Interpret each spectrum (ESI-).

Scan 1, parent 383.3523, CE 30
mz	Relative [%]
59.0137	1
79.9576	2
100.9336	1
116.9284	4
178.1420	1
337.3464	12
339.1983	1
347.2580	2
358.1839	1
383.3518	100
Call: Ion formula C24H47O3-; adduct and structure open. Estimated probability 1.00. tR 5.8 min.

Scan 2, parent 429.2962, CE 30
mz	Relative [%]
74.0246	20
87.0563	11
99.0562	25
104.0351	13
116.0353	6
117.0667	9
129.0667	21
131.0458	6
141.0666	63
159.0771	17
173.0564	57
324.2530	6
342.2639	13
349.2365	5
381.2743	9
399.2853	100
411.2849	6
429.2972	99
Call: Peaks explained: 399.2853 C21H39N2O5-, 173.0564 C6H9N2O4-, 141.0666 C6H9N2O2-, 129.0667 C5H9N2O2-, 99.0562 C4H7N2O-, 74.0246 C2H4NO2-. Likely formula C22H42N2O6 ([M-H]-, ion C22H41N2O6-). Estimated probability 1.00. tR 5.8 min.
Structure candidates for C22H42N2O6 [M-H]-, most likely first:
  0.24 N-3-hydroxy-13-methyl-hexadecanoyl glycyl-serine, CC(C)CCCCCCCCCCCC(O)CC(=O)NCC(=O)NC(CO)C(=O)O
  0.08 CCCCCCCCCCCCCCC(O)CC(=O)NCC(=O)NC(CO)C(=O)O (in silico)
  0.68 none of these

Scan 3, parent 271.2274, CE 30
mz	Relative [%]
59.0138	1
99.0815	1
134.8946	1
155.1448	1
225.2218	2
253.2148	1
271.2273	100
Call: Assigned ions: 225.2218 C15H29O-, 155.1448 C10H19O-, 59.0138 C2H3O2-. Ion formula C16H31O3-; adduct and structure open. Class: Fatty Acyls. Estimated probability 1.00. tR 5.8 min.

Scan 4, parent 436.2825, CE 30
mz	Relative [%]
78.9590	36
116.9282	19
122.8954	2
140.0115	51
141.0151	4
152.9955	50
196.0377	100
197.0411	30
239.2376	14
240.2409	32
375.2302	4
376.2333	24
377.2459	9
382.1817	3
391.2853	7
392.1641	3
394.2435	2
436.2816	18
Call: Peaks explained: 196.0377 C5H11NO5P-, 152.9955 C3H6O5P-, 140.0115 C2H7NO4P-. Ion formula C21H43NO6P-; adduct and structure open. Class: Glycerophospholipids. Estimated probability 1.00. tR 5.8 min.

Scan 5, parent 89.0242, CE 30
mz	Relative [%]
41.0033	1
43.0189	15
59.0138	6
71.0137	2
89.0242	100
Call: Fragment formulas: 71.0137 C3H3O2-, 59.0138 C2H3O2-, 43.0189 C2H3O-, 41.0033 C2HO-. Ion formula C3H5O3-; adduct and structure open. Estimated probability 1.00. tR 5.8 min.

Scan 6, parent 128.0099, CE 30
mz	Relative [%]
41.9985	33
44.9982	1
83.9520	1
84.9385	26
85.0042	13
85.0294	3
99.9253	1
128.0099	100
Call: Fragments: 85.0042 C2HN2O2-, 41.9985 CNO-. Ion formula C3H2N3O3-; adduct and structure open. Estimated probability 1.00. tR 5.8 min.

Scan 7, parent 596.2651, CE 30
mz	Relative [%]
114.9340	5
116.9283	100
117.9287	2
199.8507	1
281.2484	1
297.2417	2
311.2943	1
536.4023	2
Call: Unknown. tR 5.8 min.

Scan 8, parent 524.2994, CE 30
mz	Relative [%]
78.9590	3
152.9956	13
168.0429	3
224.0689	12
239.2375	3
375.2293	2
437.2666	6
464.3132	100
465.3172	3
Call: Fragments: 437.2666 C21H42O7P-, 224.0689 C7H15NO5P-, 152.9956 C3H6O5P-. Ion formula C24H47NO9P-; adduct and structure open. Class: Glycerophospholipids. Estimated probability 1.00. tR 5.8 min.

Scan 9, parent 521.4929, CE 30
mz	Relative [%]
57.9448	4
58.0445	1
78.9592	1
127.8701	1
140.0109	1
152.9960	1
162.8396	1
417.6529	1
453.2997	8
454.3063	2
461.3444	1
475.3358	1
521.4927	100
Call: No annotation. tR 5.9 min.

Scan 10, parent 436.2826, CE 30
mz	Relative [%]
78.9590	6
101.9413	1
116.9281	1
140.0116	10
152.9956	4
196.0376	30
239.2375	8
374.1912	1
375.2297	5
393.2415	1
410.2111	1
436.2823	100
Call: Main product ions: 239.2375 C16H31O-, 196.0376 C5H11NO5P-, 140.0116 C2H7NO4P-. Ion formula C21H43NO6P-; adduct and structure open. Class: Glycerophospholipids. Estimated probability 1.00. tR 5.9 min.

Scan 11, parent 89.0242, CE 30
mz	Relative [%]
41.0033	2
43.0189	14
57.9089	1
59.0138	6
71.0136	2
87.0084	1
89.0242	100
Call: Fragments: 71.0136 C3H3O2-, 59.0138 C2H3O2-, 43.0189 C2H3O-, 41.0033 C2HO-. Ion formula C3H5O3-; adduct and structure open. Possibly formed in the source. Estimated probability 1.00. tR 5.9 min.

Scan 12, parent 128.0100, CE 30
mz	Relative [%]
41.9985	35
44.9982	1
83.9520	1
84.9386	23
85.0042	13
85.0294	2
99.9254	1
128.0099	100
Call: Peaks explained: 85.0042 C2HN2O2-, 41.9985 CNO-. Ion formula C3H2N3O3-; adduct and structure open. Estimated probability 1.00. tR 5.9 min.

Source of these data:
Organism: Mus musculus
MS platform: Thermo Orbitrap Exploris 120
Study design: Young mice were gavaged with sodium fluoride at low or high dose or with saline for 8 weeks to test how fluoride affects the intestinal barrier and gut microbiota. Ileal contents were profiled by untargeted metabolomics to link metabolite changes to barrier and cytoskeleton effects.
Material: ileal contents
Dose: 12 mg/kg
Strain: C57BL/6J
Extract: 80% methanol-water
Treatment: sodium fluoride (gavage)
Time: 8 weeks
Title: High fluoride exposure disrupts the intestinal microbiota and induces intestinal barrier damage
